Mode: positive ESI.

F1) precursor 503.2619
86.097:13 C5H12N+, 110.071:60 C5H8N3+, 120.081:10 C8H10N+, 129.102:5 C6H13N2O+, 130.087:4 C6H12NO2+, 147.113:6 C6H15N2O2+, 166.061:17 C7H8N3O2+, 212.119:18 C13H14N3+, 239.114:9 C10H15N4O3+, 257.140:16 C14H17N4O+, 260.198:4 C12H26N3O3+, 268.109:23 C15H14N3O2+, 285.135:100 C15H17N4O2+, 338.183:10 C15H24N5O4+ (loss of C9H11NO2), 356.194:4 C15H26N5O5+ (loss of C9H9NO), 386.182:10 C19H24N5O4+ (loss of C5H11NO2), 485.251:25 C24H33N6O5+ (loss of H2O), 503.260:7 C24H35N6O6+ (precursor)
Call: C24H35N6O6+; most likely C24H34N6O6 as [M+H]+. No structure assigned. Class: Polypeptides. Estimated probability 0.99. Retention 2.0 min.
Candidates for C24H34N6O6 [M+H]+, with the chance of each: CC(C)C(NC(=O)C(NC(=O)C(Cc1cnc[nH]1)NC(=O)C(N)Cc1ccccc1)C(C)O)C(=O)O (in silico) (23%); not listed (77%)

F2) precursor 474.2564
84.045:13 C4H6NO+, 84.081:7 C5H10N+, 86.097:100 C5H12N+, 87.056:10 C3H7N2O+, 102.055:13 C4H8NO2+, 110.071:11 C5H8N3+, 116.071:10 C5H10NO2+, 120.081:9 C8H10N+, 129.103:9 C6H13N2O+, 132.077:9 C4H10N3O2+, 132.102:18 C6H14NO2+, 136.076:21 C8H10NO+, 157.134:9 C8H17N2O+, 169.097:15 C8H13N2O2+, 173.129:13 C8H17N2O2+, 185.056:6 C7H9N2O4+, 185.129:6 C9H17N2O2+, 187.108:13 C8H15N2O3+, 197.092:22 C9H13N2O3+, 197.129:22 C10H17N2O2+, 199.072:6 C8H11N2O4+, 201.124:18 C9H17N2O3+, 214.119:41 C9H16N3O3+, 216.099:16 C8H14N3O4+, 226.083:23 C9H12N3O4+, 229.119:11 C10H17N2O4+, 243.134:63 C11H19N2O4+, 244.092:36 C9H14N3O5+, 245.187:6 C12H25N2O3+, 261.145:10 C11H21N2O5+, 272.159:10, 326.135:13 C14H20N3O6+ (loss of C6H16N2O2), 343.161:29 C14H23N4O6+ (loss of C6H13NO2), 357.179:11, 393.214:7 C19H29N4O5+ (loss of CH7NO3), 411.225:11 C19H31N4O6+ (loss of CH5NO2)
Call: C20H36N5O8+; most likely C20H35N5O8 as [M+H]+. No structure assigned. Estimated probability 0.91. Retention 2.1 min.
Candidates for C20H35N5O8 [M+H]+, with the chance of each: CC(C)CC(NC(=O)C(CCC(=O)O)NC(=O)C(CC(N)=O)NC(=O)C(N)C(C)C)C(=O)O (in silico) (10%); CCC(C)C(NC(=O)C(CCC(=O)O)NC(=O)C(CC(N)=O)NC(=O)C(N)C(C)C)C(=O)O (in silico) (5%); not listed (85%)

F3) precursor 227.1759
100.112:100 C6H14N+ (loss of C6H9NO2), 209.165:34 C12H21N2O+ (loss of H2O), 227.176:55 C12H23N2O2+ (precursor)
Call: Ion formula C12H23N2O2+; adduct and structure open. Estimated probability 1.00. Retention 2.1 min.

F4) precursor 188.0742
84.081:65 C5H10N+ (loss of C3H4O2S), 86.006:9 C3H4NS+ (loss of C5H10O2), 86.990:13 C3H3OS+ (loss of C5H11NO), 99.081:3 C6H11O+ (loss of C2H3NOS), 105.001:15 C3H5O2S+ (loss of C5H9N), 115.112:5, 142.069:52 C7H12NS+ (loss of CH2O2), 142.123:5, 188.074:100 C8H14NO2S+ (precursor)
Call: Ion formula C8H14NO2S+; adduct and structure open. Class: Carboxylic acids and derivatives. Estimated probability 0.98. Retention 2.1 min.

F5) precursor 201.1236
95.086:38 C7H11+ (loss of C2H6N2O3), 97.101:17 C7H13+ (loss of C2H4N2O3), 112.112:4 C7H14N+ (loss of C2H3NO3), 122.097:4 C8H12N+ (loss of CH5NO3), 123.081:23 C8H11O+ (loss of CH6N2O2), 140.107:100 C8H14NO+ (loss of CH3NO2), 158.118:29 C8H16NO2+ (loss of HNCO)
Call: Ion formula C9H17N2O3+; adduct and structure open. Estimated probability 1.00. May be an in-source fragment of F2. Retention 2.1 min.

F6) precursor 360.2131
84.045:11 C4H6NO+, 85.029:7 C4H5O2+, 86.097:58 C5H12N+, 100.076:38 C5H10NO+, 102.056:7 C4H8NO2+, 116.071:47 C5H10NO2+, 118.086:15 C5H12NO2+, 120.081:31 C8H10N+, 130.050:34 C5H8NO3+, 132.102:17 C6H14NO2+, 139.076:8 C8H11O2+, 143.118:20 C7H15N2O+, 144.066:6 C6H10NO3+, 149.060:6 C9H9O2+, 153.092:6 C9H13O2+, 154.122:15 C9H16NO+, 171.149:5 C9H19N2O+ (loss of C7H11NO5), 172.061:34 C7H10NO4+ (loss of C9H20N2O2), 183.150:7 C10H19N2O+ (loss of C6H11NO5), 189.124:13 C8H17N2O3+ (loss of C8H13NO3), 197.129:8 C10H17N2O2+ (loss of C6H13NO4), 199.097:8 C10H15O4+ (loss of C6H15N3O2), 200.128:80 C10H18NO3+ (loss of C6H12N2O3), 201.123:18 C9H17N2O3+ (loss of C7H13NO3), 213.124:10 C10H17N2O3+ (loss of C6H13NO3), 215.140:7, 217.135:100 C13H17N2O+ (loss of C3H13NO5), 217.156:57 C10H21N2O3+ (loss of C6H9NO3), 229.083:12 C9H13N2O5+ (loss of C7H17NO), 229.119:24 C10H17N2O4+ (loss of C6H13NO2), 229.156:10 C11H21N2O3+ (loss of C5H9NO3), 243.134:12 C11H19N2O4+ (loss of C5H11NO2), 245.129:47 C14H17N2O2+ (loss of C2H13NO4), 247.112:21, 263.140:10 C14H19N2O3+ (loss of C2H11NO3), 342.203:8 C16H28N3O5+ (loss of H2O)
Call: C16H30N3O6+; most likely C16H29N3O6 as [M+H]+. No structure assigned. Estimated probability 0.93. Retention 2.1 min.

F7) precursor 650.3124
84.081:2 C5H10N+, 86.097:10 C5H12N+, 104.103:2, 116.071:3 C5H10NO2+, 120.081:2 C8H10N+, 136.077:4 C8H10NO+, 169.124:2, 211.147:3, 263.138:3 C12H20N2NaO3+, 285.353:2, 324.118:6, 362.181:3, 388.227:3, 391.159:4, 408.187:28, 478.384:2, 491.226:5, 520.205:7, 537.228:40 C21H34N6NaO9+ (loss of C6H11NO), 569.254:2 C22H38N6NaO10+ (loss of C5H7N), 633.288:5 C27H42N6NaO10+ (loss of NH3), 635.478:2, 650.313:100 C27H45N7NaO10+ (precursor)
Call: C27H45N7NaO10+; most likely C27H45N7O10 as [M+Na]+. No structure assigned. Estimated probability 0.92. Retention 2.1 min.

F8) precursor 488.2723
84.045:25 C4H6NO+, 86.097:100 C5H12N+, 102.055:11 C4H8NO2+, 132.102:6 C6H14NO2+, 181.061:11 C8H9N2O3+, 183.114:4 C9H15N2O2+, 199.071:11 C8H11N2O4+, 200.140:4 C9H18N3O2+, 209.056:6 C9H9N2O4+, 216.098:6 C8H14N3O4+, 226.083:45 C9H12N3O4+, 227.067:7 C9H11N2O5+, 244.093:58 C9H14N3O5+, 245.186:15 C12H25N2O3+, 294.145:18 C14H20N3O4+ (loss of C7H18N2O4), 311.172:28 C14H23N4O4+ (loss of C7H15NO4), 339.167:11 C15H23N4O5+ (loss of C6H15NO3), 357.177:13 C15H25N4O6+ (loss of C6H13NO2), 407.230:7 C20H31N4O5+ (loss of CH7NO3)
Call: C21H38N5O8+; most likely C21H37N5O8 as [M+H]+. No structure assigned. Class: Polypeptides. Estimated probability 1.00. Retention 2.2 min.

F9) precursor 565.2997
86.097:69 C5H12N+, 101.071:12 C4H9N2O+, 120.081:27 C8H10N+, 129.066:4 C5H9N2O2+, 157.134:8 C8H17N2O+, 176.107:8 C11H14NO+, 177.103:7 C10H13N2O+, 185.129:4 C9H17N2O2+, 189.124:23 C8H17N2O3+, 203.118:4 C12H15N2O+, 205.098:12 C11H13N2O2+, 221.129:100 C12H17N2O2+, 231.113:6 C13H15N2O2+, 242.151:14 C11H20N3O3+, 247.145:4 C14H19N2O2+, 249.124:51 C13H17N2O3+, 276.135:9 C14H18N3O3+, 288.135:12 C15H18N3O3+, 306.145:86 C15H20N3O4+, 317.184:7, 349.188:18 C17H25N4O4+, 359.171:16, 377.183:48 C18H25N4O5+ (loss of C8H16N2O3), 462.273:12, 472.257:12 C24H34N5O5+ (loss of C2H7NO3), 490.267:12 C24H36N5O6+ (loss of C2H5NO2), 565.294:7 C26H41N6O8+ (precursor)
Call: C26H41N6O8+; most likely C26H40N6O8 as [M+H]+. No structure assigned. Class: Polypeptides. Estimated probability 0.92. Retention 2.2 min.

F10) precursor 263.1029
86.097:13, 87.100:7, 91.054:5 C7H7+ (loss of C6H8N2O4), 104.053:9, 107.085:9 C8H11+ (loss of C5H4N2O4), 116.071:100 C5H10NO2+ (loss of C8H5NO2), 117.070:8 C9H9+ (loss of C4H6N2O4), 120.081:60 C8H10N+ (loss of C5H5NO4), 121.065:6 C8H9O+ (loss of C5H6N2O3), 132.102:9, 135.081:16 C9H11O+ (loss of C4H4N2O3), 135.117:5 C10H15+ (loss of C3N2O4), 157.076:58 C10H9N2+ (loss of C3H6O4), 158.061:11 C10H8NO+ (loss of C3H7NO3), 163.076:9 C10H11O2+ (loss of C3H4N2O2), 175.087:38 C10H11N2O+ (loss of C3H4O3), 181.085:8 C10H13O3+ (loss of C3H2N2O), 203.082:24 C11H11N2O2+ (loss of C2H4O2), 221.092:23 C11H13N2O3+ (loss of C2H2O), 245.092:10 C13H13N2O3+ (loss of H2O)
Call: Ion formula C13H15N2O4+; adduct and structure open. Estimated probability 0.92. Retention 2.2 min.
Candidates for C13H14N2O4 [M+H]+, with the chance of each: CC(=O)N1C(C(=O)O)CC2(O)c3ccccc3NC12 (15%); not listed (85%)

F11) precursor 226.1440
76.040:26 C2H6NO2+ (loss of C10H14O), 81.070:15 C6H9+ (loss of C6H11NO3), 83.049:5 C5H7O+ (loss of C7H13NO2), 84.960:9, 88.022:7, 90.018:7, 90.037:4, 107.086:7 C8H11+ (loss of C4H9NO3), 109.065:6 C7H9O+ (loss of C5H11NO2), 109.101:100 C8H13+ (loss of C4H7NO3), 112.076:7 C6H10NO+ (loss of C6H10O2), 123.117:34 C9H15+ (loss of C3H5NO3), 124.076:6 C7H10NO+ (loss of C5H10O2), 134.027:15, 136.023:15, 143.997:8, 151.112:10 C10H15O+ (loss of C2H5NO2), 158.081:11 C7H12NO3+ (loss of C5H8), 161.970:4, 162.007:5, 162.091:35 C10H12NO+ (loss of C2H8O2), 170.082:6 C8H12NO3+ (loss of C4H8), 180.138:20 C11H18NO+ (loss of CH2O2), 208.134:8 C12H18NO2+ (loss of H2O), 226.143:24 C12H20NO3+ (precursor)
Call: C12H20NO3+; most likely C12H19NO3 as [M+H]+. No structure assigned. Estimated probability 0.73. Retention 2.2 min.

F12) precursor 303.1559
84.045:15 C4H6NO+, 86.060:5 C4H8NO+, 86.097:100 C5H12N+, 87.100:18, 116.071:16 C5H10NO2+ (loss of C8H13NO4), 120.081:11 C8H10N+ (loss of C5H13NO6), 124.076:6 C7H10NO+ (loss of C6H13NO5), 130.050:77 C5H8NO3+ (loss of C8H15NO3), 132.102:32 C6H14NO2+ (loss of C7H9NO4), 133.105:6, 137.060:11 C8H9O2+ (loss of C5H14N2O4), 142.050:4 C6H8NO3+ (loss of C7H15NO3), 143.118:49 C7H15N2O+ (loss of C6H8O5), 144.122:49, 171.113:11 C8H15N2O2+ (loss of C5H8O4), 172.061:12 C7H10NO4+ (loss of C6H13NO2), 172.117:11, 180.102:32 C10H14NO2+ (loss of C3H9NO4), 198.113:23 C10H16NO3+ (loss of C3H7NO3), 243.113:9, 257.149:4 C12H21N2O4+ (loss of CH2O2), 285.147:5
Call: C13H23N2O6+; most likely C13H22N2O6 as [M+H]+. No structure assigned. Estimated probability 0.98. Retention 2.2 min.
Candidates for C13H22N2O6 [M+H]+, with the chance of each: CC(=O)NC(CCC(=O)NC(CC(C)C)C(=O)O)C(=O)O (in silico) (14%); CCC(C)C(NC(=O)CCC(NC(C)=O)C(=O)O)C(=O)O (in silico) (7%); not listed (79%)

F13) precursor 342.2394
85.029:9, 86.097:20 C5H12N+, 183.149:43 C10H19N2O+ (loss of C7H13NO3), 211.145:22 C11H19N2O2+ (loss of C6H13NO2), 229.155:100 C11H21N2O3+ (loss of C6H11NO), 342.240:20 C17H32N3O4+ (precursor)
Call: Tentative: diprotin A (C17H31N3O4, [M+H]+), OC(=O)C(NC(=O)C1CCCN1C(=O)C(N)C(C)CC)C(C)CC, or a close isomer. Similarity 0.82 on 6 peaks. Retention 2.2 min.

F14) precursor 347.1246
84.045:2 C4H6NO+, 86.097:7 C5H12N+, 92.050:3 C6H6N+, 104.053:3, 116.071:17 C5H10NO2+, 120.045:3 C7H6NO+, 130.050:4 C5H8NO3+, 131.054:2, 137.060:2 C8H9O2+, 138.055:10 C7H8NO2+, 164.071:7 C9H10NO2+ (loss of C8H9NO4), 166.050:11 C8H8NO3+ (loss of C9H11NO3), 182.081:13 C9H12NO3+ (loss of C8H7NO3), 198.092:4 C13H12NO+ (loss of C4H7NO5), 212.107:2 C14H14NO+ (loss of C3H5NO5), 226.087:15 C14H12NO2+ (loss of C3H7NO4), 227.081:4 C13H11N2O2+ (loss of C4H8O4), 240.102:4 C15H14NO2+ (loss of C2H5NO4), 241.097:21 C14H13N2O2+ (loss of C3H6O4), 242.106:2, 255.113:4 C15H15N2O2+ (loss of C2H4O4), 256.096:4 C15H14NO3+ (loss of C2H5NO3), 259.108:4 C14H15N2O3+ (loss of C3H4O3), 267.113:4 C16H15N2O2+ (loss of CH4O4), 268.097:11 C16H14NO3+ (loss of CH5NO3), 269.093:10 C15H13N2O3+ (loss of C2H6O3), 283.108:7 C16H15N2O3+ (loss of CH2O2 + H2O), 284.096:2, 286.108:9 C16H16NO4+ (loss of CH3NO2), 287.103:23 C15H15N2O4+ (loss of C2H4O2), 293.091:2 C17H13N2O3+ (loss of 3 H2O), 301.119:24 C16H17N2O4+ (loss of CH2O2), 311.103:7 C17H15N2O4+ (loss of 2 H2O), 319.129:9 C16H19N2O5+ (loss of CO), 329.113:7 C17H17N2O5+ (loss of H2O), 347.124:100 C17H19N2O6+ (precursor)
Call: C17H19N2O6+; most likely C17H18N2O6 as [M+H]+. No structure assigned. Estimated probability 0.76. Retention 2.2 min.

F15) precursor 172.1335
91.054:6 C7H7+ (loss of C2H11NO2), 93.070:5 C7H9+ (loss of C2H9NO2), 95.086:9 C7H11+ (loss of C2H7NO2), 99.081:10, 109.101:40 C8H13+ (loss of CH5NO2), 111.117:5, 119.086:9 C9H11+ (loss of 2 H2O + NH3), 136.112:7 C9H14N+ (loss of 2 H2O), 137.096:13 C9H13O+ (loss of H2O + NH3), 154.123:100 C9H16NO+ (loss of H2O), 172.133:36 C9H18NO2+ (precursor)
Call: [M+H]+, C9H17NO2, C1CCCC(CN)(CC(=O)O)C1, gabapentin [level 2]. Belongs to Organic acids and derivatives / Carboxylic acids and derivatives. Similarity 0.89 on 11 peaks. Retention 2.2 min.

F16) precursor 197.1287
91.054:5 C7H7+ (loss of C3H10N2O2), 95.086:5 C7H11+ (loss of C3H6N2O2), 109.101:23 C8H13+ (loss of C2H4N2O2), 119.086:4 C9H11+ (loss of CH6N2O2), 137.096:100 C9H13O+ (loss of CH4N2O), 154.123:64 C9H16NO+ (loss of HNCO), 197.129:19 C10H17N2O2+ (precursor)
Call: Ion formula C10H17N2O2+; adduct and structure open. Estimated probability 1.00. Retention 2.2 min.

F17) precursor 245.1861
86.097:70 C5H12N+ (loss of C7H13NO3), 132.101:6 C6H14NO2+ (loss of C6H11NO), 146.118:100 C7H16NO2+ (loss of C5H9NO), 149.096:6 C10H13O+ (loss of C2H12N2O2), 163.075:4, 185.165:6 C10H21N2O+ (loss of C2H4O2), 209.129:20, 227.139:11, 245.187:13 C12H25N2O3+ (precursor)
Call: C12H25N2O3+; most likely C12H24N2O3 as [M+H]+. No structure assigned. Class: Carboxylic acids and derivatives. Estimated probability 0.95. Retention 2.2 min.
Candidates for C12H24N2O3 [M+H]+, with the chance of each: COC(=O)C(CC(C)C)NC(=O)C(N)C(C)C (12%); not listed (88%)

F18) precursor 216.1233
76.040:26 C2H6NO2+ (loss of C8H12O2), 81.070:60 C6H9+ (loss of C4H9NO4), 95.086:29 C7H11+ (loss of C3H7NO4), 99.081:100 C6H11O+ (loss of C4H7NO3), 123.080:9 C8H11O+ (loss of C2H7NO3), 139.039:10 C7H7O3+ (loss of C3H11NO), 141.091:11 C8H13O2+ (loss of C2H5NO2), 152.107:13 C9H14NO+ (loss of CH2O2 + H2O), 159.102:8 C8H15O3+ (loss of C2H3NO), 166.123:7, 170.118:11 C9H16NO2+ (loss of CH2O2), 181.086:6 C10H13O3+ (loss of H2O + NH3), 184.133:11, 198.113:17 C10H16NO3+ (loss of H2O), 199.060:7, 216.123:30 C10H18NO4+ (precursor)
Call: C10H18NO4+; most likely C10H17NO4 as [M+H]+. No structure assigned. Class: Carboxylic acids and derivatives. Estimated probability 0.94. Retention 2.3 min.
Candidates for C10H17NO4 [M+H]+, with the chance of each: CC1CCCC(CC(=O)NCC(=O)O)O1 (in silico) (15%); not listed (85%)

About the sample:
Species: Mus musculus
Mass spectrometer: Q Exactive
Study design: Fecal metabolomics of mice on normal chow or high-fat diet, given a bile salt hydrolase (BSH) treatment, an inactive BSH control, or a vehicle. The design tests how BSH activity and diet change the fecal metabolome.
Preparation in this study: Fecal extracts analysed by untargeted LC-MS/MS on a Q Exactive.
Run details: treatment: BSH inactive (BSH-); material: feces; medium: normal chow diet
Dataset: BSH diet mouse fecal QE
Accession: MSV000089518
